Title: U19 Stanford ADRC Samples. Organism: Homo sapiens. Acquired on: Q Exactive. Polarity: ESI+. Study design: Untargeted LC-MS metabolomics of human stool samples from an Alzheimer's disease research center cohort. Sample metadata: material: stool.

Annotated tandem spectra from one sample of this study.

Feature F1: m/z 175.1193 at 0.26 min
**> 50 %** 60.056,70.065 [C4H8N+],116.071 [C5H10NO2+],175.119 [precursor]
**20–50 %** 113.071 [C5H9N2O+],130.098 [C5H12N3O+],159.077
**5–20 %** 72.081 [C4H10N+],112.076,112.087 [C5H10N3+],114.055,115.087 [C5H11N2O+],128.071,158.093 [C6H12N3O2+]
Result: C6H14N4O2, [M+H]+: Arginine or an isomer (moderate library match). NC(=N)NCCCC(N)C(=O)O

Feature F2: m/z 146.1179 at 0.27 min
**> 50 %** 87.044 [C4H7O2+],146.118 [precursor]
**20–50 %** 60.081 [C3H10N+]
**5–20 %** 84.081 [C5H10N+]
**≤ 5 %** 61.085,72.081,84.045 [C4H6NO+],88.048,102.055,130.050,130.087
Result: The ion is C7H16NO2+.

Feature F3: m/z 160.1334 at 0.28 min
**> 50 %** 160.133 [precursor]
**20–50 %** 60.081 [C3H10N+],101.060 [C5H9O2+]
**5–20 %** 55.055 [C4H7+]
**≤ 5 %** 58.066,59.050,61.085,72.081,83.049 [C5H7O+],102.063,114.092,133.035
Result: The ion is C8H18NO2+.

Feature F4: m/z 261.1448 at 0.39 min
**> 50 %** 86.097 [C5H12N+]
**20–50 %** 84.081 [C5H10N+],148.061 [C5H10NO4+]
**5–20 %** 87.100,129.102 [C6H13N2O+],130.050 [C5H8NO3+],261.145 [precursor]
**≤ 5 %** 72.081 [C4H10N+],84.045 [C4H6NO+],118.086 [C5H12NO2+],130.087 [C6H12NO2+],143.118 [C7H15N2O+],147.113 [C6H15N2O2+],243.170
Result: Level 2: Leu-Glu | C11H20N2O5 | [M+H]+ | O=C(O)C(CCC(=O)O)NC(=O)C(N)CC(C)C Stereochemistry is not determined.

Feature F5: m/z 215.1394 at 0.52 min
**> 50 %** 72.081 [C4H10N+ valine immonium],116.071 [C5H10NO2+ from *N1CCCC1C(=O)O]
**5–20 %** 70.065 [C4H8N+ pyrrolinium (proline/pyrrolidine immonium)],117.074,215.139 [precursor]
**≤ 5 %** 55.055 [C4H7+],73.084,86.097 [C5H12N+],102.055,124.076,130.050,152.071,170.081 [C8H12NO3+],198.077
Result: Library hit: Valylproline; C10H18N2O3; [M+H]+; CC(C)C(N)C(=O)N1CCCC1C(=O)O.

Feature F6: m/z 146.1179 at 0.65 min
**> 50 %** 87.044 [C4H7O2+],127.076,146.118 [precursor]
**20–50 %** 60.081 [C3H10N+],81.070 [C6H9+],84.081 [C5H10N+],85.029,100.112 [C6H14N+],128.079
**5–20 %** 72.081 [C4H10N+],84.045 [C4H6NO+],86.060 [C4H8NO+],123.965,130.087 [C6H12NO2+]
Result: The ion is C7H16NO2+.

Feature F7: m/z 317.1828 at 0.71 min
**> 50 %** 86.097 [C5H12N+],158.093 [C6H12N3O2+],186.088 [C7H12N3O3+],201.124 [C9H17N2O3+]
**20–50 %** 132.102 [C6H14NO2+],141.066 [C6H9N2O2+],169.061 [C7H9N2O3+]
**5–20 %** 72.081 [C4H10N+],75.056 [C2H7N2O+],115.050 [C4H7N2O2+],229.118 [C10H17N2O4+],237.124 [C12H17N2O3+],254.150 [C12H20N3O3+],283.129
Result: Likely formula C13H24N4O5 ([M+H]+, ion C13H25N4O5+).

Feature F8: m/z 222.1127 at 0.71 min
**> 50 %** 120.081 [C8H10N+],222.113 [precursor]
**20–50 %** 58.066 [C3H8N+],108.045 [C6H6NO+],119.049 [C8H7O+],176.107 [C11H14NO+],178.123 [C11H16NO+]
**5–20 %** 91.054 [C7H7+],141.091 [C8H13O2+],165.055 [C9H9O3+],177.111,178.050 [C9H8NO3+],178.087 [C10H12NO2+],206.045
Result: Likely formula C12H15NO3 ([M+H]+, ion C12H16NO3+).

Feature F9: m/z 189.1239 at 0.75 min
**> 50 %** 86.097 [C5H12N+],132.102 [C6H14NO2+],143.118 [C7H15N2O+]
**20–50 %** 72.081 [C4H10N+]
**5–20 %** 67.055 [C5H7+],74.060 [C3H8NO+],87.100,88.039 [C3H6NO2+],100.076 [C5H10NO+],102.055 [C4H8NO2+],109.101,120.066 [C4H10NO3+],137.060,170.118
Result: Likely formula C8H16N2O3 ([M+H]+, ion C8H17N2O3+). Class: Carboxylic acids and derivatives.
Ranked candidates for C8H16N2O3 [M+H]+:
  Gly-Ile, CCC(C)C(NC(=O)CN)C(=O)O, p=0.14
  Gly-Leu, CC(C)CC(NC(=O)CN)C(=O)O, p=0.07
  not listed, p=0.79

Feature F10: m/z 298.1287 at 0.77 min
**> 50 %** 234.113 [C13H16NO3+],280.118 [C14H18NO5+]
**20–50 %** 120.081 [C8H10N+],262.108 [C14H16NO4+]
**5–20 %** 91.054 [C7H7+],131.058,132.081 [C9H10N+],144.081 [C10H10N+],166.087 [C9H12NO2+],195.113,216.102 [C13H14NO2+],235.117,252.123 [C13H18NO4+],281.122
Result: Likely formula C14H19NO6 ([M+H]+, ion C14H20NO6+). Class: Carboxylic acids and derivatives.
Ranked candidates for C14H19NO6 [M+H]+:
  O=C(O)C(Cc1ccccc1)NCC1(O)OCC(O)C1O, p=0.24
  O=C(O)C(Cc1ccccc1)NCC(=O)C(O)C(O)CO, p=0.19
  not listed, p=0.57

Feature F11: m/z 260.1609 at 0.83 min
**> 50 %** 86.097 [C5H12N+],101.071 [C4H9N2O+],129.066 [C5H9N2O2+],132.102 [C6H14NO2+]
**5–20 %** 84.045 [C4H6NO+],133.106,197.129 [C10H17N2O2+],243.134 [C11H19N2O4+]
**≤ 5 %** 81.034 [C5H5O+],84.081 [C5H10N+],102.074,203.139 [C9H19N2O3+],233.092,242.150 [C11H20N3O3+]
Result: Likely formula C11H21N3O4 ([M+H]+, ion C11H22N3O4+).

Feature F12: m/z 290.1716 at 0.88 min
**> 50 %** 81.034 [C5H5O+]
**20–50 %** 131.082 [C5H11N2O2+],159.077 [C6H11N2O3+]
**5–20 %** 60.045 [C2H6NO+],82.037,86.097 [C5H12N+],132.102 [C6H14NO2+]
**≤ 5 %** 70.066,86.060 [C4H8NO+],87.055 [C3H7N2O+],132.085,146.081,187.144,203.140
Result: Likely formula C12H23N3O5 ([M+H]+, ion C12H24N3O5+).
